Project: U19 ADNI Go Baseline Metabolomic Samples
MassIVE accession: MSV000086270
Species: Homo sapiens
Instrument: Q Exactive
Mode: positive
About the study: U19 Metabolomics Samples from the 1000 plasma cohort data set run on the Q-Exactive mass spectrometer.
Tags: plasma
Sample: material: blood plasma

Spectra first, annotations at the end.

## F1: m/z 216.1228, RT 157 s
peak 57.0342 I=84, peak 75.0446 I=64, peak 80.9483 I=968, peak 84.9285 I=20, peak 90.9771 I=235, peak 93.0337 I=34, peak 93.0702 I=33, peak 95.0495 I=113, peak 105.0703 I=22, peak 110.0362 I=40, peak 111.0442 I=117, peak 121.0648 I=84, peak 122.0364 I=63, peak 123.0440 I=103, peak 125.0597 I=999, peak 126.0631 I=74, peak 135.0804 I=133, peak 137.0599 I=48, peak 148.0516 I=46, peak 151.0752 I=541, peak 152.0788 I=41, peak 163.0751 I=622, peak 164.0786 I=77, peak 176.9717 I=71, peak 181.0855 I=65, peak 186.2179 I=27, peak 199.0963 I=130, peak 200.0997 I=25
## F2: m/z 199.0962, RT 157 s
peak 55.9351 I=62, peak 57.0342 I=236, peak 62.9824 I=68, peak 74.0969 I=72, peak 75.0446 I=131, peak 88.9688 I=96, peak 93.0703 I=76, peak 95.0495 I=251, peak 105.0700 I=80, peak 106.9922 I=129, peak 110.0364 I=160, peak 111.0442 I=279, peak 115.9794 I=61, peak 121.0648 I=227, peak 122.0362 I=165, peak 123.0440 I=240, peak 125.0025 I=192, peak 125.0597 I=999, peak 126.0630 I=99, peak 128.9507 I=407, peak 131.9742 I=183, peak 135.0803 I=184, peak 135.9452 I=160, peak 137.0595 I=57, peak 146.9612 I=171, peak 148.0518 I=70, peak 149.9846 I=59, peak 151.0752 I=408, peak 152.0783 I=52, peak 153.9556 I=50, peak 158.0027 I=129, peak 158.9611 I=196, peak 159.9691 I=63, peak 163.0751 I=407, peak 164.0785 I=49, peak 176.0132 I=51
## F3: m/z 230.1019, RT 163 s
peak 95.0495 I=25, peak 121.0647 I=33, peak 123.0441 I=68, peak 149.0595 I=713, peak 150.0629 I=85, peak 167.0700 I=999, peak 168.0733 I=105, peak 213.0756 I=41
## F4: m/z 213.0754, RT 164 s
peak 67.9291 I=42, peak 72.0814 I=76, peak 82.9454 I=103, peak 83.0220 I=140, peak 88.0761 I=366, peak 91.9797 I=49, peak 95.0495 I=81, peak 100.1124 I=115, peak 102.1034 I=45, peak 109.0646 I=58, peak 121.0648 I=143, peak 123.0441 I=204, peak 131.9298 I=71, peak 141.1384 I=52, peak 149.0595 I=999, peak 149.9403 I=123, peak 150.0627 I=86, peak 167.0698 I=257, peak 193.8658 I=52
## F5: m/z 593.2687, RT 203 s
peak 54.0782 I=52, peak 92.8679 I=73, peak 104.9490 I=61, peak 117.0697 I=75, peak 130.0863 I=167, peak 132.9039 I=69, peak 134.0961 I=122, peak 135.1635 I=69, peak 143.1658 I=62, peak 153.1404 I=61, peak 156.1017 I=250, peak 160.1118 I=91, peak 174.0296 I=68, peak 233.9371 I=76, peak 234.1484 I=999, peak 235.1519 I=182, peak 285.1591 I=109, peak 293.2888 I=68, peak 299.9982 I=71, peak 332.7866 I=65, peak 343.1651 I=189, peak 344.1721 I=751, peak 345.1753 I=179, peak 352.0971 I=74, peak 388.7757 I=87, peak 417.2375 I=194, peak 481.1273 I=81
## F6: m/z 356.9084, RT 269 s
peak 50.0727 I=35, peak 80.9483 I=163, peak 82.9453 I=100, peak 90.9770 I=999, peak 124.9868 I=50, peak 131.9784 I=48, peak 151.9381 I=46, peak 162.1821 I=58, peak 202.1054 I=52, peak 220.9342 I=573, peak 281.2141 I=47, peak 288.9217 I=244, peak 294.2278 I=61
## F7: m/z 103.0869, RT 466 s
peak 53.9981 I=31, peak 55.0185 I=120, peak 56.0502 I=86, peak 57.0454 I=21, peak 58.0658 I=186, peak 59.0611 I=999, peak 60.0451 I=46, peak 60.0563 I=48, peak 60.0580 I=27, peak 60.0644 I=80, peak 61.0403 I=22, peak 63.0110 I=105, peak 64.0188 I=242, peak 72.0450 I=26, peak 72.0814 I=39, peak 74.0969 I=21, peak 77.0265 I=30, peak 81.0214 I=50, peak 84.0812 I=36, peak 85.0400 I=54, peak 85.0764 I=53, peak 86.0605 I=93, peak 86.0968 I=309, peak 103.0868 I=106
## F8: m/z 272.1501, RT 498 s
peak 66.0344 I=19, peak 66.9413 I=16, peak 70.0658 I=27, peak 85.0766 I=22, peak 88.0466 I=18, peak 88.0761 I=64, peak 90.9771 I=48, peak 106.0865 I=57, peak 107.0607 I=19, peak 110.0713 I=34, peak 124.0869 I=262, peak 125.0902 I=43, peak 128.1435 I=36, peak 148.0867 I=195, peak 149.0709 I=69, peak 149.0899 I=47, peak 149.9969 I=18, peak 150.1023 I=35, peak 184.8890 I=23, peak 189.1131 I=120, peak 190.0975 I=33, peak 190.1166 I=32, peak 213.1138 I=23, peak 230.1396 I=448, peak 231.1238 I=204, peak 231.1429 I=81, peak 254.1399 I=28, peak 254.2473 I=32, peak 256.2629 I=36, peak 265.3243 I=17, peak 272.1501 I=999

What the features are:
F1 (216.1228): Likely formula C10H14O4 ([M+NH4]+, ion C10H18NO4+).
Annotated peaks: 57.0342 C3H5O+ | 75.0446 C3H7O2+ | 95.0495 C6H7O+ | 111.0442 C6H7O2+ | 121.0648 C8H9O+ loss of C2H9NO3 | 123.0440 C7H7O2+ loss of C3H11NO2 | 125.0597 C7H9O2+ loss of C3H9NO2 | 135.0804 C9H11O+ loss of CH7NO3 | 137.0599 C8H9O2+ loss of C2H9NO2 | 151.0752 C9H11O2+ loss of CH7NO2 | 163.0751 C10H11O2+ loss of 2 H2O + NH3 | 181.0855 C10H13O3+ loss of H2O + NH3 | 199.0963 C10H15O4+ loss of NH3
Possible structures for C10H14O4 [M+NH4]+ (probability): 0.13 Guaifenesin, COc1ccccc1OCC(O)CO | 0.87 something else
F2 (199.0962): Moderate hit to Guaifenesin, COc1ccccc1OCC(O)CO; C10H14O4 as [M+H]+. The formula is firmer than the structure.
Annotated peaks: 57.0342 C3H5O+ | 75.0446 C3H7O2+ | 93.0703 C7H9+ | 95.0495 C6H7O+ | 105.0700 C8H9+ loss of C2H6O4 | 110.0364 C6H6O2+• | 111.0442 C6H7O2+ loss of C4H8O2 | 121.0648 C8H9O+ loss of C2H6O3 | 122.0362 C7H6O2+• | 123.0440 C7H7O2+ loss of C3H8O2 | 125.0597 C7H9O2+ loss of C3H6O2 | 135.0803 C9H11O+ loss of CH2O2 + H2O | 137.0595 C8H9O2+ loss of C2H6O2 | 151.0752 C9H11O2+ loss of CH4O2 | 163.0751 C10H11O2+ loss of 2 H2O
F3 (230.1019): Likely formula C10H12O5 ([M+NH4]+, ion C10H16NO5+).
Annotated peaks: 123.0441 C7H7O2+ | 149.0595 C9H9O2+ loss of CH7NO3 | 167.0700 C9H11O3+ loss of CH5NO2 | 213.0756 C10H13O5+ loss of NH3
F4 (213.0754): The ion is C10H13O5+. Another ion of the same compound would help confirm this.
Annotated peaks: 95.0495 C6H7O+ | 109.0646 C7H9O+ | 121.0648 C8H9O+ loss of C2H4O4 | 123.0441 C7H7O2+ loss of C3H6O3 | 149.0595 C9H9O2+ loss of CH2O2 + H2O | 167.0698 C9H11O3+ loss of CH2O2
F5 (593.2687): Likely formula C29H40N2O11 ([M+H]+, ion C29H41N2O11+). Class: Carboxylic acids and derivatives.
Annotated peaks: 117.0697 C9H9+ | 130.0863 C6H12NO2+ | 134.0961 C9H12N+ | 156.1017 C8H14NO2+ | 160.1118 C11H14N+ | 234.1484 C14H20NO2+ | 285.1591 C17H21N2O2+ | 299.9982 C10H6NO10+ | 343.1651 C19H23N2O4+ | 417.2375 C23H33N2O5+
Possible structures for C29H40N2O11 [M+H]+ (probability): 0.48 CCOC(=O)C(CCc1ccccc1)NC(C)C(=O)N1C(C(=O)OC2OC(C(=O)O)C(O)C(O)C2O)CC2CCCC21 | 0.06 CCOC(=O)C(CCc1ccccc1)NC(C)C(=O)N1C2CCC(CC2)C1C(=O)OC1OC(C(=O)O)C(O)C(O)C1O (in silico) | 0.46 something else
F6 (356.9084): Unknown.
F7 (103.0869): The ion is C4H11N2O+.
Annotated peaks: 55.0185 C3H3O+ loss of CH8N2 | 56.0502 C3H6N+ loss of CH5NO | 58.0658 C3H8N+ loss of CH3NO | 59.0611 C2H7N2+ loss of C2H4O | 60.0451 C2H6NO+ loss of C2H5N | 85.0764 C4H9N2+ loss of H2O | 86.0605 C4H8NO+ loss of NH3 | 103.0868 precursor
F8 (272.1501): The ion is C14H18N5O+. Another ion of the same compound would help confirm this.
Annotated peaks: 66.0344 C4H4N+ | 70.0658 C4H8N+ | 85.0766 C4H9N2+ | 88.0761 C4H10NO+ | 107.0607 C6H7N2+ | 110.0713 C5H8N3+ | 124.0869 C6H10N3+ | 148.0867 C8H10N3+ | 149.0709 C8H9N2O+ | 150.1023 C8H12N3+ | 189.1131 C10H13N4+ loss of C4H5NO | 190.0975 C10H12N3O+ loss of C4H6N2 | 213.1138 C12H13N4+ loss of C2H5NO | 230.1396 C12H16N5+ loss of C2H2O | 231.1238 C12H15N4O+ loss of C2H3N | 254.1399 C14H16N5+ loss of H2O | 272.1501 precursor
